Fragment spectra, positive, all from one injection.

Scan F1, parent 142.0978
> 56.0500|27% <C3H6N+ loss of C3H6N2O>
> 58.0656|12% <C3H8N+ loss of C3H4N2O>
> 59.0608|35% <C2H7N2+ loss of C4H5NO>
> 60.0448|11% <C2H6NO+ loss of C4H6N2>
> 70.0654|14% <C4H8N+ loss of C2H4N2O>
> 72.0810|14% <C4H10N+ loss of C2H2N2O>
> 83.0605|14% <C4H7N2+ loss of C2H5NO>
> 84.0808|32% <C5H10N+ loss of CH2N2O>
> 85.0285|11%
> 95.0603|32% <C5H7N2+ loss of CH5NO>
> 97.0761|27% <C5H9N2+ loss of CH3NO>
> 98.0600|13% <C5H8NO+ loss of CH4N2>
> 98.0713|21% <C4H8N3+ loss of C2H4O>
> 98.0965|11%
> 99.0554|10% <C4H7N2O+ loss of C2H5N>
> 99.0917|16% <C5H11N2+ loss of HNCO>
> 100.0506|100% <C3H6N3O+ loss of C3H6>
> 100.0870|19% <C4H10N3+ loss of C2H2O>
> 111.0918|11%
> 113.9638|13%
> 125.1076|39%
> 142.0978|14% <C6H12N3O+ precursor>
Interpretation: The ion is C6H12N3O+. RT = 461 s

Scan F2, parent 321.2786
> 55.0547|28% <C4H7+>
> 67.0546|72% <C5H7+>
> 69.0702|42% <C5H9+>
> 79.0544|35% <C6H7+>
> 81.0336|25% <C5H5O+>
> 81.0700|100% <C6H9+>
> 83.0857|30% <C6H11+>
> 87.0441|42% <C4H7O2+>
> 91.0542|21% <C7H7+>
> 93.0699|41% <C7H9+>
> 95.0855|92% <C7H11+>
> 97.1012|22% <C7H13+>
> 107.0856|36% <C8H11+>
> 109.1013|49% <C8H13+>
> 113.0598|44% <C6H9O2+>
> 119.0858|24% <C9H11+>
> 121.1014|51% <C9H13+>
> 123.1170|17% <C9H15+>
> 133.1015|24% <C10H13+>
> 135.1171|30% <C10H15+>
> 184.8892|26%
> 321.2788|32% <C21H37O2+ precursor>
Interpretation: The ion is C21H37O2+. RT = 404 s

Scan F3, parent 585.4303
> 57.0340|11% <C3H5O+>
> 59.0496|63% <C3H7O+>
> 67.0545|7% <C5H7+>
> 81.0700|10% <C6H9+>
> 83.0856|8% <C6H11+>
> 87.0442|17% <C4H7O2+>
> 97.0650|6% <C6H9O+>
> 99.0803|6% <C6H11O+>
> 105.0702|13% <C8H9+>
> 107.0854|7% <C8H11+>
> 109.1013|100% <C8H13+>
> 117.0911|11% <C6H13O2+>
> 119.0857|17% <C9H11+>
> 121.1013|10% <C9H13+>
> 133.1013|10% <C10H13+>
> 143.0858|9% <C11H11+>
> 145.1013|8% <C11H13+>
> 149.0599|60% <C9H9O2+>
> 157.1013|11% <C12H13+>
> 173.1325|6% <C13H17+>
> 175.1481|9% <C13H19+>
> 221.1538|11% <C14H21O2+>
Interpretation: The ion is C40H57O3+. RT = 426 s

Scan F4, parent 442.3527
> 67.0546|60% <C5H7+>
> 69.0702|23% <C5H9+>
> 79.0544|23% <C6H7+>
> 81.0700|98% <C6H9+>
> 83.0856|29% <C6H11+>
> 93.0700|48% <C7H9+>
> 95.0855|100% <C7H11+>
> 97.1012|17% <C7H13+>
> 105.0700|17% <C8H9+>
> 107.0856|36% <C8H11+>
> 109.1013|50% <C8H13+>
> 119.0857|22% <C9H11+>
> 121.1014|69% <C9H13+>
> 123.1169|24% <C9H15+>
> 133.1015|39% <C10H13+>
> 135.1171|56% <C10H15+>
> 147.1170|24% <C11H15+>
> 149.1328|23% <C11H17+>
> 161.1326|19% <C12H17+>
> 165.0912|47% <C10H13O2+>
> 175.1482|19% <C13H19+>
> 287.2735|28%
Interpretation: The ion is C25H48NO5+. RT = 422 s

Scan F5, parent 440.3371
> 67.0546|41% <C5H7+>
> 69.0702|53% <C5H9+>
> 81.0336|100% <C5H5O+>
> 81.0700|63% <C6H9+>
> 83.0856|43% <C6H11+>
> 91.0542|23% <C7H7+>
> 93.0699|36% <C7H9+>
> 95.0856|64% <C7H11+>
> 97.1012|36% <C7H13+>
> 105.0700|25% <C8H9+>
> 107.0856|28% <C8H11+>
> 109.1013|37% <C8H13+>
> 119.0858|34% <C9H11+>
> 121.1014|58% <C9H13+>
> 123.0806|30% <C8H11O+>
> 131.0858|28% <C10H11+>
> 133.1014|42% <C10H13+>
> 135.1171|36% <C10H15+>
> 145.1014|30% <C11H13+>
> 285.2575|43%
> 303.2682|87% <C21H35O+>
> 304.2715|24%
Interpretation: Ion C25H46NO5+, likely [M+NH4]+ of C25H42O5; structure open. RT = 429 s

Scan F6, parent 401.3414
> 81.0700|11% <C6H9+>
> 93.0701|11% <C7H9+>
> 95.0856|34% <C7H11+>
> 97.0647|8% <C6H9O+>
> 105.0700|10% <C8H9+>
> 109.1014|22% <C8H13+>
> 119.0854|8% <C9H11+>
> 121.1015|12% <C9H13+>
> 123.0807|9% <C8H11O+>
> 127.1120|17% <C8H15O+>
> 128.9538|9%
> 133.1014|23% <C10H13+>
> 135.1171|10% <C10H15+>
> 147.1169|10% <C11H15+>
> 149.0965|9% <C10H13O+>
> 157.1014|25% <C12H13+>
> 163.1116|11% <C11H15O+>
> 211.1480|9% <C16H19+>
> 365.3197|17% <C27H41+ loss of 2 H2O>
> 383.3310|100% <C27H43O+ loss of H2O>
> 384.3359|28%
> 401.3418|16% <C27H45O2+ precursor>
Interpretation: The ion is C27H45O2+. Class: Steroids and steroid derivatives. RT = 427 s

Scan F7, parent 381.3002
> 67.0546|40% <C5H7+>
> 69.0701|33% <C5H9+>
> 79.0544|25% <C6H7+>
> 81.0336|46% <C5H5O+>
> 81.0700|57% <C6H9+>
> 83.0855|28% <C6H11+>
> 93.0699|41% <C7H9+>
> 95.0493|19% <C6H7O+>
> 95.0855|64% <C7H11+>
> 105.0698|21% <C8H9+>
> 107.0856|25% <C8H11+>
> 109.1013|45% <C8H13+>
> 119.0858|21% <C9H11+>
> 121.1014|100% <C9H13+>
> 131.0859|24% <C10H11+>
> 133.1013|22% <C10H13+>
> 135.1171|27% <C10H15+>
> 145.1014|35% <C11H13+>
> 173.1326|18% <C13H17+>
> 247.2418|22% <C18H31+>
> 285.2576|40% <C21H33+ loss of C2H8O4>
> 303.2683|24% <C21H35O+ loss of C2H6O3>
Interpretation: The ion is C23H41O4+. RT = 406 s

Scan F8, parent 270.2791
> 57.0691|2% <C4H9+>
> 57.0703|14% <C4H9+>
> 60.0448|4% <C2H6NO+>
> 69.0704|3% <C5H9+>
> 71.0858|19% <C5H11+>
> 73.9051|2%
> 83.0855|3% <C6H11+>
> 88.9641|2%
> 95.0856|3% <C7H11+>
> 111.0441|3%
> 119.8941|2%
> 123.0805|3%
> 135.0031|7%
> 145.9826|2%
> 158.1541|14% <C9H20NO+>
> 184.8891|6%
> 230.1401|3%
> 261.7704|3%
> 270.2791|100% <C17H36NO+ precursor>
Interpretation: The ion is C17H36NO+. RT = 401 s.
Possible structures for C17H35NO [M+H]+ (probability): Capsi-amide, CC(=O)NCCCCCCCCCCCCC(C)C: 9%; 1-deoxymethyl-3-dehydrosphinganine, CCCCCCCCCCCCCCCC(=O)CN: 4%; something else: 87%

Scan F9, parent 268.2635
> 55.0547|14% <C4H7+>
> 57.0704|15% <C4H9+>
> 60.0449|25% <C2H6NO+>
> 69.0701|43% <C5H9+>
> 70.0734|9%
> 71.0858|16% <C5H11+>
> 73.0287|8%
> 83.0857|36% <C6H11+>
> 83.9297|7%
> 85.1012|8% <C6H13+>
> 90.9766|14%
> 97.1012|19% <C7H13+>
> 111.1170|17% <C8H15+>
> 125.1326|9% <C9H17+>
> 125.9642|9%
> 131.9514|11%
> 149.9617|12%
> 154.9669|15%
> 172.9776|31%
> 226.2533|30% <C15H32N+ loss of C2H2O>
> 244.9620|9%
> 268.2634|100% <C17H34NO+ precursor>
Interpretation: The ion is C17H34NO+. RT = 500 s.
Possible structures (probability): CCCCCCCCCCCCC(O)C(C)NC(C)=O as [M+H-H2O]+ (in silico): 5%; N-[(E)-pentadec-2-enyl]acetamide, CCCCCCCCCCCCC=CCNC(C)=O as [M+H]+: 4%; CCCCCCCCCCCCCC(O)CNC(C)=O as [M+H-H2O]+ (in silico): 3%; something else: 88%

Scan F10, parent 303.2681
> 55.0547|29% <C4H7+>
> 67.0546|46% <C5H7+>
> 69.0702|56% <C5H9+>
> 79.0544|27% <C6H7+>
> 81.0336|100% <C5H5O+>
> 81.0700|54% <C6H9+>
> 83.0856|35% <C6H11+>
> 91.0542|27% <C7H7+>
> 93.0699|35% <C7H9+>
> 95.0855|51% <C7H11+>
> 97.1012|22% <C7H13+>
> 105.0700|19% <C8H9+>
> 107.0856|27% <C8H11+>
> 109.1013|26% <C8H13+>
> 119.0857|28% <C9H11+>
> 121.1013|37% <C9H13+>
> 123.0806|19% <C8H11O+>
> 131.0858|24% <C10H11+>
> 133.1014|24% <C10H13+>
> 135.1171|20% <C10H15+>
> 145.1014|18% <C11H13+>
> 303.2681|42% <C21H35O+ precursor>
Interpretation: The ion is C21H35O+. RT = 404 s

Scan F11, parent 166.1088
> 83.0605|2%
> 109.0762|2%
> 122.0715|3%
> 124.0872|11% <C6H10N3+ loss of CH2N2>
> 125.0824|100% <C5H9N4+ loss of C2H3N>
> 126.0857|3%
> 149.0823|5% <C7H9N4+ loss of NH3>
> 150.1026|3%
> 166.1088|10% <C7H12N5+ precursor>
Interpretation: The ion is C7H12N5+. RT = 485 s

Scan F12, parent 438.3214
> 57.0704|19% <C4H9+>
> 67.0545|33% <C5H7+>
> 69.0702|16% <C5H9+>
> 81.0336|100% <C5H5O+>
> 81.0700|51% <C6H9+>
> 85.0285|19% <C4H5O2+>
> 89.0596|38%
> 93.0698|20% <C7H9+>
> 95.0492|53% <C6H7O+>
> 95.0855|33% <C7H11+>
> 107.0492|24% <C7H7O+>
> 109.1013|16% <C8H13+>
> 119.0858|16% <C9H11+>
> 121.1015|37% <C9H13+>
> 133.0861|34%
> 133.1015|14% <C10H13+>
> 135.1170|17% <C10H15+>
> 149.1327|13% <C11H17+>
> 171.1169|15% <C13H15+>
> 219.2106|14% <C16H27+>
> 239.1489|18%
> 301.2524|33% <C21H33O+>
Interpretation: The ion is C25H44NO5+. RT = 420 s

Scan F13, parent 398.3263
> 67.0545|58% <C5H7+>
> 69.0702|59% <C5H9+>
> 79.0544|31% <C6H7+>
> 81.0336|100% <C5H5O+>
> 81.0700|86% <C6H9+>
> 83.0856|43% <C6H11+>
> 91.0542|28% <C7H7+>
> 93.0699|40% <C7H9+>
> 95.0855|87% <C7H11+>
> 97.1012|33% <C7H13+>
> 105.0700|26% <C8H9+>
> 107.0856|35% <C8H11+>
> 109.1013|49% <C8H13+>
> 119.0857|36% <C9H11+>
> 121.1014|67% <C9H13+>
> 131.0858|30% <C10H11+>
> 133.1014|39% <C10H13+>
> 135.1171|35% <C10H15+>
> 145.1014|27% <C11H13+>
> 285.2576|29% <C21H33+>
> 303.2682|95% <C21H35O+ loss of C2H9NO3>
> 321.2787|45% <C21H37O2+ loss of C2H7NO2>
Interpretation: Ion C23H44NO4+, likely [M+NH4]+ of C23H40O4; structure open. RT = 404 s.
Possible structures for C23H40O4 [M+NH4]+ (probability): Persin, CCCCCC=CCC=CCCCCCCCC(=O)CC(O)COC(C)=O: 20%; something else: 80%

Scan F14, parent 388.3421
> 55.0547|4%
> 57.0704|12% <C4H9+>
> 71.0858|21% <C5H11+>
> 83.0493|5% <C5H7O+>
> 89.0597|3%
> 101.0598|36% <C5H9O2+>
> 111.0442|67% <C6H7O2+>
> 112.0476|4%
> 129.0548|100% <C6H9O3+>
> 130.0583|6%
> 147.0654|66% <C6H11O4+>
> 148.0687|5%
> 241.1790|3%
> 259.1901|3%
Interpretation: The ion is C22H46NO4+. RT = 450 s

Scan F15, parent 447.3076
> 57.0703|16% <C4H9+>
> 69.0702|6% <C5H9+>
> 71.0859|6% <C5H11+>
> 83.0856|7% <C6H11+>
> 85.1012|8% <C6H13+>
> 89.0598|29%
> 90.9767|26%
> 91.8901|7%
> 95.0856|10% <C7H11+>
> 99.0805|7% <C6H11O+>
> 109.1015|8% <C8H13+>
> 133.0862|12%
> 158.9642|9%
> 165.0910|9% <C10H13O2+>
> 166.0946|12%
> 184.2240|6%
> 184.8898|8%
> 379.2820|73% <C21H40NaO4+ loss of C4H4O>
> 380.2844|12%
> 387.2887|7%
> 394.6993|6%
> 447.3080|100% <C25H44NaO5+ precursor>
Interpretation: Ion C25H44NaO5+, likely [M+Na]+ of C25H44O5; structure open. This ion alone may not settle the call. RT = 423 s

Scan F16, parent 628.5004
> 54.9493|7%
> 57.0704|24% <C4H9+>
> 71.0355|6%
> 71.0858|21% <C5H11+>
> 83.0857|7% <C6H11+>
> 84.8712|6%
> 85.1014|14% <C6H13+>
> 89.0597|100% <C4H9O2+>
> 97.1013|6% <C7H13+>
> 105.0701|6% <C8H9+>
> 133.0862|60% <C6H13O3+>
> 177.1124|14% <C8H17O4+>
> 221.1388|8% <C10H21O5+>
> 294.7340|6%
> 325.1392|8%
> 407.7133|7%
> 430.7577|9%
> 435.6550|6%
> 496.3429|7%
> 500.7761|7%
> 519.8149|6%
> 605.3447|6%
Interpretation: Ion C32H70NO10+, likely [M+NH4]+ of C32H66O10; structure open. RT = 396 s.
Possible structures for C32H66O10 [M+NH4]+ (probability): CCCCCCCCCCCCCCOCCOCCOCCOCCOCCOCCOCCOCCOCCO: 50%; something else: 50%

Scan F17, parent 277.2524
> 55.0547|3%
> 57.0703|3%
> 64.9777|3%
> 67.0546|16% <C5H7+>
> 69.0338|3%
> 69.0701|5% <C5H9+>
> 81.0336|4%
> 81.0700|5% <C6H9+>
> 83.0856|4% <C6H11+>
> 93.0698|2%
> 95.0491|100% <C6H7O+>
> 95.0855|3%
> 96.0525|6%
> 97.1012|4%
> 109.0648|3%
> 109.1013|3%
> 119.0858|2%
> 277.2524|43% <C19H33O+ precursor>
Interpretation: The ion is C19H33O+. RT = 410 s.
Possible structures (probability): 1-(furan-2-yl)pentadecan-1-ol, CCCCCCCCCCCCCCC(O)c1ccco1 as [M+H-H2O]+: 8%; 2-[(E)-pentadec-1-enyl]furan, CCCCCCCCCCCCCC=Cc1ccco1 as [M+H]+: 6%; something else: 86%

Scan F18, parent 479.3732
> 57.0703|11% <C4H9+>
> 59.0251|3%
> 69.0701|5% <C5H9+>
> 71.0858|11% <C5H11+>
> 85.1013|4% <C6H13+>
> 87.0441|100% <C4H7O2+>
> 89.0598|5%
> 97.0648|4% <C6H9O+>
> 105.0699|6% <C8H9+>
> 109.1013|5% <C8H13+>
> 121.0652|3%
> 121.1016|4% <C9H13+>
> 133.0864|5%
> 133.1016|3%
> 149.0600|4% <C9H9O2+>
> 189.0912|6% <C12H13O2+>
> 217.8743|3%
> 246.0418|3%
> 380.4424|4%
> 425.3419|7% <C29H45O2+ loss of 3 H2O>
> 443.3515|10% <C29H47O3+ loss of 2 H2O>
> 444.3563|5%
Interpretation: Ion formula probably C29H51O5+. RT = 407 s.
Possible structures for C29H50O5 [M+H]+ (probability): Homocastasterone, CCC(C(C)C)C(O)C(O)C(C)C1CCC2C3CC(=O)C4CC(O)C(O)CC4(C)C3CCC12C: 14%; something else: 86%

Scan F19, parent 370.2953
> 69.0703|19% <C5H9+>
> 83.0493|23% <C5H7O+>
> 83.0857|9% <C6H11+>
> 89.0599|17%
> 93.0701|8% <C7H9+>
> 95.0857|17% <C7H11+>
> 97.1014|9% <C7H13+>
> 101.0600|8% <C5H9O2+>
> 107.0859|7% <C8H11+>
> 109.1016|14% <C8H13+>
> 111.0442|47% <C6H7O2+>
> 121.1016|15% <C9H13+>
> 123.1170|9% <C9H15+>
> 129.0548|25% <C6H9O3+>
> 133.0863|11%
> 135.1172|9% <C10H15+>
> 147.0656|17% <C6H11O4+>
> 293.2472|43% <C19H33O2+ loss of C2H7NO2>
> 311.2578|100% <C19H35O3+ loss of C2H5NO>
> 312.2612|25%
> 353.2681|27% <C21H37O4+ loss of NH3>
> 354.2718|7%
Interpretation: Ion C21H40NO4+, likely [M+NH4]+ of C21H36O4; structure open. RT = 423 s

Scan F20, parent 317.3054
> 57.0340|8% <C3H5O+>
> 57.0704|80% <C4H9+>
> 59.0496|100% <C3H7O+>
> 69.0703|13% <C5H9+>
> 71.0858|68% <C5H11+>
> 82.9452|8%
> 83.0857|13% <C6H11+>
> 85.1014|47% <C6H13+>
> 95.0857|11% <C7H11+>
> 97.0649|26% <C6H9O+>
> 99.0441|19%
> 99.0804|9% <C6H11O+>
> 101.0598|19% <C5H9O2+>
> 109.0650|9%
> 109.1014|16% <C8H13+>
> 113.0597|11%
> 115.0755|11% <C6H11O2+>
> 123.0808|8%
> 137.0965|9%
> 155.1071|8%
> 165.0911|10%
> 169.0862|16%
Interpretation: Ion C19H41O3+, likely [M+H]+ of C19H40O3; structure open. RT = 428 s

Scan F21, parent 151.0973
> 68.0498|18% <C4H6N+ loss of C3H5N3>
> 88.0043|60%
> 89.0020|10%
> 89.0598|38%
> 95.0604|10% <C5H7N2+ loss of C2H4N2>
> 97.0097|22%
> 100.0139|15%
> 109.0638|9% <C5H7N3+•>
> 109.0762|35% <C6H9N2+ loss of CH2N2>
> 110.0713|58% <C5H8N3+ loss of C2H3N>
> 111.0792|78%
> 111.0918|18% <C6H11N2+ loss of CN2>
> 112.0870|35% <C5H10N3+ loss of C2HN>
> 115.9642|17%
> 122.0716|15% <C6H8N3+ loss of CH3N>
> 124.0871|28% <C6H10N3+ loss of HCN>
> 128.0194|13%
> 133.9748|15%
> 134.0713|24% <C7H8N3+ loss of NH3>
> 136.0872|14%
> 138.9803|9%
> 151.0980|100% <C7H11N4+ precursor>
Interpretation: The ion is C7H11N4+. RT = 400 s

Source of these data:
Species: Homo sapiens
MS platform: Q Exactive
Study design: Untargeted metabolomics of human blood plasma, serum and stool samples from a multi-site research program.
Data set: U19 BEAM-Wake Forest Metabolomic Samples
